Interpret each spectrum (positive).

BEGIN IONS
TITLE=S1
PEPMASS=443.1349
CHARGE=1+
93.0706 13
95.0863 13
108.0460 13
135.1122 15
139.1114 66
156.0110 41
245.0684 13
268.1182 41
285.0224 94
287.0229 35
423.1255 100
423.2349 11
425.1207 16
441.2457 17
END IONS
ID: Formula C17H15FN10O4 ([M+H]+), rings plus double bonds: 15. No structure assigned. It comes off at 253 s.
Peak assignments: 95.0863 = C7H11+; 108.0460 = C3H7FNO2+; 268.1182 = C14H14N5O+ (C3H2FN5O3 lost); 423.1255 = C17H15N10O4+ (HF lost); 425.1207 = C17H14FN10O3+ (H2O lost)

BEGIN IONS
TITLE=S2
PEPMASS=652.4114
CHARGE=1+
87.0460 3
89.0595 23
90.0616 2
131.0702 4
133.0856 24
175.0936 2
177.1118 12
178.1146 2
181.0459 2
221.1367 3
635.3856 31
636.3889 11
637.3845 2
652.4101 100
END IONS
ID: Tentative: HO-PEG14-OH (C28H58O15, [M+NH4]+), OCCOCCOCCOCCOCCOCCOCCOCCOCCOCCOCCOCCOCCOCCO, or a close isomer. It comes off at 172 s.
Peak assignments: 89.0595 = C4H9O2+; 131.0702 = C6H11O3+; 133.0856 = C6H13O3+; 177.1118 = C8H17O4+; 635.3856 = C28H59O15+ (NH3 lost); 652.4101 = C28H62NO15+ (precursor)

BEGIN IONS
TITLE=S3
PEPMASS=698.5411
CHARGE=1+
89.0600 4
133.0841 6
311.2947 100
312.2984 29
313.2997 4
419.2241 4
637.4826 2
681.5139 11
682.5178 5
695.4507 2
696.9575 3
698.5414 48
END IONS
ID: Composition C36H76NO11+; not identified further. Another ion of the same compound would help confirm this. It comes off at 474 s.
Peak assignments: 89.0600 = C4H9O2+; 311.2947 = C20H39O2+; 681.5139 = C36H73O11+ (NH3 lost); 698.5414 = C36H76NO11+ (precursor)

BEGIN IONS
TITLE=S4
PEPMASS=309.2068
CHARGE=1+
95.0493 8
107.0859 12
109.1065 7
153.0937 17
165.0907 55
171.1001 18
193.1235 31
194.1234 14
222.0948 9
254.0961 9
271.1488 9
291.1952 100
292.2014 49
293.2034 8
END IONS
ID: Composition C18H29O4+; not identified further. It comes off at 337 s.
Peak assignments: 95.0493 = C6H7O+; 107.0859 = C8H11+; 165.0907 = C10H13O2+ (C8H16O2 lost); 291.1952 = C18H27O3+ (H2O lost)

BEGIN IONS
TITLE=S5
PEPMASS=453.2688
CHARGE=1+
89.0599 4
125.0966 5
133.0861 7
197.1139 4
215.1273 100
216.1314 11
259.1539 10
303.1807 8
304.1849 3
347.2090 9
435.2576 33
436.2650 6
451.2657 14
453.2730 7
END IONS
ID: Ion C21H41O10+, likely [M+H]+ of C21H40O10; structure open. It comes off at 214 s.
Possible structures for C21H40O10 [M+H]+ (probability): O=C(O)CCCCCCCC(=O)OCCOCCOCCOCCOCCOCCO (in silico), p=0.20; not listed, p=0.80
Peak assignments: 89.0599 = C4H9O2+; 125.0966 = C8H13O+; 133.0861 = C6H13O3+; 215.1273 = C11H19O4+; 259.1539 = C13H23O5+ (C8H18O5 lost); 303.1807 = C15H27O6+ (C6H14O4 lost); 435.2576 = C21H39O9+ (H2O lost)

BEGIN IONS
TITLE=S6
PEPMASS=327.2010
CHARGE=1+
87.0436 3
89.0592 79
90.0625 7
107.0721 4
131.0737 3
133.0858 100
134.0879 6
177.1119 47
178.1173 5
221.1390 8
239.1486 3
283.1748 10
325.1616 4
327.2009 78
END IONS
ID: Composition C14H31O8+; not identified further. Likely class: Organooxygen compounds. It comes off at 122 s.
Peak assignments: 89.0592 = C4H9O2+; 133.0858 = C6H13O3+ (C8H18O5 lost); 177.1119 = C8H17O4+ (C6H14O4 lost); 221.1390 = C10H21O5+ (C4H10O3 lost); 283.1748 = C12H27O7+ (C2H4O lost); 327.2009 = C14H31O8+ (precursor)
